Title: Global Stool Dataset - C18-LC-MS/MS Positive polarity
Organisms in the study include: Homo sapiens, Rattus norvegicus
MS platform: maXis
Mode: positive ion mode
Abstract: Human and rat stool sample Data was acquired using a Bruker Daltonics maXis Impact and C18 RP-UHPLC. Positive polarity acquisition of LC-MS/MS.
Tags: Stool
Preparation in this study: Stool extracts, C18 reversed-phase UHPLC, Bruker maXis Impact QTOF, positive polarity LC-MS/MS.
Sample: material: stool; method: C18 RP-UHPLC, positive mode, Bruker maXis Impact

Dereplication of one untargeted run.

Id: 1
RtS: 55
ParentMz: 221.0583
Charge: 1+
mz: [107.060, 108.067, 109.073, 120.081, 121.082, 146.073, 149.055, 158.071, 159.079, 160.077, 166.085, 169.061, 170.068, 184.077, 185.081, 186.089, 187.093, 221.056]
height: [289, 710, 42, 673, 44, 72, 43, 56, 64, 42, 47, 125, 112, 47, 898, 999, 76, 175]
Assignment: Likely formula C10H9ClN4 ([M+H]+, ion C10H10ClN4+).
Peak formulas, by exact mass: 107.060: C6H7N2+ | 108.067: C6H8N2+• | 120.081: C8H10N+ | 158.071: C9H8N3+ (CH2ClN lost) | 185.081: C10H9N4+ (HCl lost) | 186.089: C10H10N4+• | 221.056: C10H10ClN4+ (precursor)
Possible structures for C10H9ClN4 [M+H]+ (probability): 4-N-(6-chloropyridazin-3-yl)benzene-1,4-diamine, Nc1ccc(Nc2ccc(Cl)nn2)cc1 (28%) | 4-N-(5-chloropyrimidin-2-yl)benzene-1,4-diamine, Nc1ccc(Nc2ncc(Cl)cn2)cc1 (4%) | Nc1ccc(Nc2nccc(Cl)n2)cc1 (in silico) (3%) | none of these (65%)

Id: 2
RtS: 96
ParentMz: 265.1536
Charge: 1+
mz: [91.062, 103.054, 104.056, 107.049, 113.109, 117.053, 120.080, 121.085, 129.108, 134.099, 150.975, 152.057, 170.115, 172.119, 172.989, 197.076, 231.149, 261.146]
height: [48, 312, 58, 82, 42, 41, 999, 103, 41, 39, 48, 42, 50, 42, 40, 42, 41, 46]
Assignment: Likely formula C14H20N2O3 ([M+H]+, ion C14H21N2O3+). Likely class: Carboxylic acids and derivatives.
Peak formulas, by exact mass: 103.054: C8H7+ | 107.049: C7H7O+ | 117.053: C5H9O3+ | 120.080: C8H10N+

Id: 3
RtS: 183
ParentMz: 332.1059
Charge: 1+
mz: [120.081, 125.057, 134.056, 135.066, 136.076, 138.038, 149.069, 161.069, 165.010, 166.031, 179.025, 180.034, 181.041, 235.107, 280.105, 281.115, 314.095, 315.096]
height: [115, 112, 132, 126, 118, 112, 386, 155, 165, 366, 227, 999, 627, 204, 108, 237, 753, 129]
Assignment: Likely formula C16H17N3O3S ([M+H]+, ion C16H18N3O3S+). Likely class: Benzimidazoles.
Peak formulas, by exact mass: 120.081: C8H10N+ | 134.056: C3H8N3O3+ | 136.076: C8H10NO+ | 165.010: C7H5N2OS+ | 166.031: C8H8NOS+ | 180.034: C8H8N2OS+• | 235.107: C12H15N2O3+ (C4H3NS lost) | 281.115: C16H15N3O2+• | 314.095: C16H16N3O2S+ (H2O lost)
Possible structures for C16H17N3O3S [M+H]+ (probability): COc1ccc2nc(SCc3[nH]cc(C)c(=O)c3CO)[nH]c2c1 (in silico) (16%) | COc1ccc2nc(S(=O)Cc3[nH]cc(C)c(=O)c3C)[nH]c2c1 (5%) | none of these (79%)

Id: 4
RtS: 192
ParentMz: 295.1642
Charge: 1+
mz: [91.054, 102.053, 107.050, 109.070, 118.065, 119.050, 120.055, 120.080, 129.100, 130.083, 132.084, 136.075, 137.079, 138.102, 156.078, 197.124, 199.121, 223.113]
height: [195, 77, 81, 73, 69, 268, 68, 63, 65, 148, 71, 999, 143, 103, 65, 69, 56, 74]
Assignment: Likely formula C15H22N2O4 ([M+H]+, ion C15H23N2O4+). Likely class: Carboxylic acids and derivatives.
Peak formulas, by exact mass: 91.054: C7H7+ | 118.065: C8H8N+ | 120.080: C8H10N+ | 136.075: C8H10NO+ | 199.121: C13H15N2+ (C2H8O4 lost)

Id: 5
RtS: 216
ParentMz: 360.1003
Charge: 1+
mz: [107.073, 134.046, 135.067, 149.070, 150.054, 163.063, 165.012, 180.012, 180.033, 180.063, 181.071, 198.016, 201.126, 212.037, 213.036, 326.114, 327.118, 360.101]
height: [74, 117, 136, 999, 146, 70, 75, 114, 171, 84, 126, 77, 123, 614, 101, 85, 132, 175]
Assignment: [M+H]+ of C17H17N3O4S. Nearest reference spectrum Omeprazole sulfide 5-carboxylic acid, COc1ccc2[nH]c(SCc3ncc(C(=O)O)c(OC)c3C)nc2c1; the fit is partial, so an isomer is as likely.
Peak formulas, by exact mass: 134.046: C7H6N2O+• | 135.067: C8H9NO+• | 149.070: C8H9N2O+ | 150.054: C8H8NO2+ | 165.012: C7H5N2OS+ | 212.037: C9H10NO3S+ | 360.101: C17H18N3O4S+ (precursor)

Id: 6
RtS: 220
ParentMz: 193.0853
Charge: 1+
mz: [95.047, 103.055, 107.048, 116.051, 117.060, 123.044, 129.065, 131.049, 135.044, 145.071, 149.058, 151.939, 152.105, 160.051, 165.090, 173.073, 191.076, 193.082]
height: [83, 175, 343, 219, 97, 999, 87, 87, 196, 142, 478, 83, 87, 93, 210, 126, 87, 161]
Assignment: Composition C11H13O3+; not identified further.
Peak formulas, by exact mass: 103.055: C8H7+ (C3H6O3 lost) | 107.048: C7H7O+ (C4H6O2 lost) | 123.044: C7H7O2+ (C4H6O lost) | 131.049: C9H7O+ (C2H6O2 lost) | 135.044: C8H7O2+ (C3H6O lost) | 149.058: C9H9O2+ (C2H4O lost) | 165.090: C10H13O2+ (CO lost)

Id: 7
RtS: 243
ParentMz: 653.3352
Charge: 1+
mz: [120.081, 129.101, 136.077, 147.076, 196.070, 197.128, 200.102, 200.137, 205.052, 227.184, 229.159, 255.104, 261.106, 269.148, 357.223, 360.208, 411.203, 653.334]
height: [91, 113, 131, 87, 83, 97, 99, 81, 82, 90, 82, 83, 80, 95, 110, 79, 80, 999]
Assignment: Formula C36H41FN8O3 ([M+H]+), rings plus double bonds: 20. No structure assigned.
Peak formulas, by exact mass: 129.101: C6H13N2O+ | 136.077: C5H11FNO2+ | 147.076: C5H11N2O3+ | 197.128: C10H17N2O2+ | 200.102: C8H14N3O3+ | 205.052: C9H6FN4O+ | 255.104: C14H12FN4+ | 261.106: C19H14F+ | 357.223: C23H30FO2+ | 653.334: C36H42FN8O3+ (precursor)

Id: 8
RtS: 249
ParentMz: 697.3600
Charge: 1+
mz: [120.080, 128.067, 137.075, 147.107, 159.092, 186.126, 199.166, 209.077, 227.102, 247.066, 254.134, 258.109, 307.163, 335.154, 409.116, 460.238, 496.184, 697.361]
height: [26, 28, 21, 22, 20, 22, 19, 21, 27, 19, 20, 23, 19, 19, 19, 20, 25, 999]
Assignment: Level 4: C38H45FN8O4 | [M+H]+.
Peak formulas, by exact mass: 120.080: C8H10N+ | 137.075: C9H10F+ | 186.126: C13H16N+ | 199.166: C8H19N6+ | 209.077: C7H9N6O2+ | 247.066: C16H8FN2+ | 496.184: C27H24N6O4+• | 697.361: C38H46FN8O4+ (precursor)

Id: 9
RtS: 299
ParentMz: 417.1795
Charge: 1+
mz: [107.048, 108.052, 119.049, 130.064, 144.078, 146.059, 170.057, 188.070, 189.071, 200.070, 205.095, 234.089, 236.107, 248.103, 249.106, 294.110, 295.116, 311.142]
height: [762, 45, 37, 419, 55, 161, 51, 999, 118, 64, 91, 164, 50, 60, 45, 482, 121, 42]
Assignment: Likely formula C25H24N2O4 ([M+H]+, ion C25H25N2O4+).
Peak formulas, by exact mass: 107.048: C7H7O+ | 130.064: C9H8N+ | 146.059: C9H8NO+ | 188.070: C11H10NO2+ | 200.070: C12H10NO2+ | 234.089: C16H12NO+ | 236.107: C16H14NO+ | 294.110: C18H16NO3+ | 311.142: C23H19O+

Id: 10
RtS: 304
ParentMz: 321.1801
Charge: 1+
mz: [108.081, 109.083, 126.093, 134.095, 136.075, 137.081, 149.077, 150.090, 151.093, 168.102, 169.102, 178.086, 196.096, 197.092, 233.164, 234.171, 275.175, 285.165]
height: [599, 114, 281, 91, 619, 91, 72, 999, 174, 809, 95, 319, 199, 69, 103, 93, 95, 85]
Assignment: Likely formula C17H24N2O4 ([M+H]+, ion C17H25N2O4+).
Peak formulas, by exact mass: 108.081: C7H10N+ | 134.095: C9H12N+ | 136.075: C8H10NO+ | 150.090: C9H12NO+ | 168.102: C9H14NO2+ | 169.102: C13H13+ | 178.086: C10H12NO2+ | 196.096: C10H14NO3+ | 197.092: C9H13N2O3+ | 233.164: C14H21N2O+ (C3H4O3 lost) | 275.175: C16H23N2O2+ (CH2O2 lost)

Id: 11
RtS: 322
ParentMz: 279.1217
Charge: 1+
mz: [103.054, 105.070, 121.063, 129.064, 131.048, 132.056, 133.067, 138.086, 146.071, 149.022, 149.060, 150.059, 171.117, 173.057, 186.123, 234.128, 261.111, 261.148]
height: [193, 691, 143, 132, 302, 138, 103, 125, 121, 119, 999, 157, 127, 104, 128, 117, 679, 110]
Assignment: Composition C15H19O5+; not identified further.
Peak formulas, by exact mass: 103.054: C8H7+ | 105.070: C8H9+ | 132.056: C9H8O+• | 149.022: C8H5O3+ | 149.060: C9H9O2+ | 171.117: C13H15+ | 261.111: C15H17O4+ (H2O lost)

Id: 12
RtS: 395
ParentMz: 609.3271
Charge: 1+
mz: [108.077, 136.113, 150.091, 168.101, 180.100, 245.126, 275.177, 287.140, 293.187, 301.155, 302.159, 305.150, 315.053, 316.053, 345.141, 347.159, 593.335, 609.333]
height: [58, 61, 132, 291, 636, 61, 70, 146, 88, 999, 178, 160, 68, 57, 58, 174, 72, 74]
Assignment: Likely formula C33H44N4O7 ([M+H]+, ion C33H45N4O7+).
Peak formulas, by exact mass: 150.091: C9H12NO+ | 168.101: C9H14NO2+ | 180.100: C8H12N4O+• | 275.177: C21H23+ | 287.140: C19H17N3+• | 301.155: C17H21N2O3+ | 305.150: C16H21N2O4+ | 345.141: C18H21N2O5+ | 347.159: C18H23N2O5+

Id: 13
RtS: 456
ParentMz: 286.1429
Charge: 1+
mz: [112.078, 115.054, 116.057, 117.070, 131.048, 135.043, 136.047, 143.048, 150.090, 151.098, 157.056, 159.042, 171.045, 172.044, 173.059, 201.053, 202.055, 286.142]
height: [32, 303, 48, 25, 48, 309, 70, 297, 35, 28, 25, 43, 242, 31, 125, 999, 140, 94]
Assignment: Composition C17H20NO3+; not identified further. Likely class: Benzodioxoles.
Peak formulas, by exact mass: 115.054: C9H7+ | 131.048: C9H7O+ | 135.043: C8H7O2+ | 143.048: C10H7O+ | 173.059: C11H9O2+ | 201.053: C12H9O3+ (C5H11N lost) | 286.142: C17H20NO3+ (precursor)

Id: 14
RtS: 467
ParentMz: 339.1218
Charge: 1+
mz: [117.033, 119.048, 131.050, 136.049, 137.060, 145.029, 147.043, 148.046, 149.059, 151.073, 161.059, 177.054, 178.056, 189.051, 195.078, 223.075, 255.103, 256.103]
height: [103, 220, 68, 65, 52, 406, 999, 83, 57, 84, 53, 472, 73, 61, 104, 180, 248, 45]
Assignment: [M+H]+ of Demethoxycurcumin (C20H18O5); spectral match. COc1cc(C=CC(=O)CC(=O)C=Cc2ccc(O)cc2)ccc1O. Belongs to Diarylheptanoids.
Peak formulas, by exact mass: 117.033: C8H5O+ | 119.048: C8H7O+ (*C=Cc1ccc(O)cc1) | 145.029: C9H5O2+ | 147.043: C9H7O2+ coumaroyl acylium | 149.059: C9H9O2+ | 161.059: C10H9O2+ (*CC(=O)C=Cc1ccc(O)cc1) | 177.054: C10H9O3+ feruloyl acylium | 223.075: C15H11O2+

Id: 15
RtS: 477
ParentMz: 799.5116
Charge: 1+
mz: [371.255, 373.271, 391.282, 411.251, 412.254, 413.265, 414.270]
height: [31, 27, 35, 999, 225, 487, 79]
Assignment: Composition C48H72NaO8+; not identified further. Likely class: Steroids and steroid derivatives.

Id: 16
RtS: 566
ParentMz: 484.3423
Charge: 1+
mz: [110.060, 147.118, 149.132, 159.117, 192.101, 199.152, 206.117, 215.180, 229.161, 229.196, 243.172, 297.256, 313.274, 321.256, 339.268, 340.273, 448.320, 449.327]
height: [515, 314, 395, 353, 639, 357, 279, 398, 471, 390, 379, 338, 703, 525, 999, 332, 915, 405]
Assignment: Likely formula C30H45NO4 ([M+H]+, ion C30H46NO4+). Likely class: Steroids and steroid derivatives.
Peak formulas, by exact mass: 110.060: C6H8NO+ | 149.132: C11H17+ | 159.117: C12H15+ | 192.101: C11H14NO2+ | 206.117: C12H16NO2+ | 243.172: C17H23O+ | 297.256: C22H33+ | 313.274: C22H35N+• | 321.256: C24H33+ | 339.268: C24H35O+ | 448.320: C30H42NO2+ (2 H2O lost) | 449.327: C30H43NO2+•
Possible structures for C30H45NO4 [M+H]+ (probability): CC(CCC(=O)Nc1ccccc1O)C1CCC2C3CCC4CC(O)CCC4(C)C3CC(O)C12C (in silico) (13%) | none of these (87%)

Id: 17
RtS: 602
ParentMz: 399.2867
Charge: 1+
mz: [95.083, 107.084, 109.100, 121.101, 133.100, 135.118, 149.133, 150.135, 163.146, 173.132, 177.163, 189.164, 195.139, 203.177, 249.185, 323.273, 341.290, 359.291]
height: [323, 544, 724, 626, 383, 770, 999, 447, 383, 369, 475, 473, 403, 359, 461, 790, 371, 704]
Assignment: Composition C24H40NaO3+; not identified further. Likely class: Steroids and steroid derivatives.
Peak formulas, by exact mass: 109.100: C8H13+ | 121.101: C9H13+ | 133.100: C10H13+ | 149.133: C11H17+ | 173.132: C13H17+ | 177.163: C13H21+ | 249.185: C16H25O2+ | 323.273: C24H35+ (H5NaO3 lost)

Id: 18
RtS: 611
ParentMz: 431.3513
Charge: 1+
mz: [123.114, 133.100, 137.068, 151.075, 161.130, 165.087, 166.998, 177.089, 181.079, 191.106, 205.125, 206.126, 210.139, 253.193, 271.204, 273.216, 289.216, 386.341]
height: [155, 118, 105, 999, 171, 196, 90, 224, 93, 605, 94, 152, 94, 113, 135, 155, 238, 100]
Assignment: Composition C28H47O3+; not identified further.
Peak formulas, by exact mass: 133.100: C10H13+ | 151.075: C9H11O2+ | 191.106: C12H15O2+ | 271.204: C19H27O+ | 289.216: C19H29O2+

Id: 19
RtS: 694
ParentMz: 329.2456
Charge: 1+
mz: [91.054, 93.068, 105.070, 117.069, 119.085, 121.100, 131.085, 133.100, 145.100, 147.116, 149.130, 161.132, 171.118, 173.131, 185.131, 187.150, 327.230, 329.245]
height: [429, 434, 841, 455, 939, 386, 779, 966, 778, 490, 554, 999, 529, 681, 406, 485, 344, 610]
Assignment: Composition C22H33O2+; not identified further.
Peak formulas, by exact mass: 91.054: C7H7+ | 105.070: C8H9+ | 117.069: C9H9+ | 119.085: C9H11+ | 121.100: C9H13+ | 131.085: C10H11+ | 133.100: C10H13+ | 145.100: C11H13+ | 147.116: C11H15+ | 161.132: C12H17+ | 173.131: C13H17+ | 185.131: C14H17+ | 329.245: C22H33O2+ (precursor)
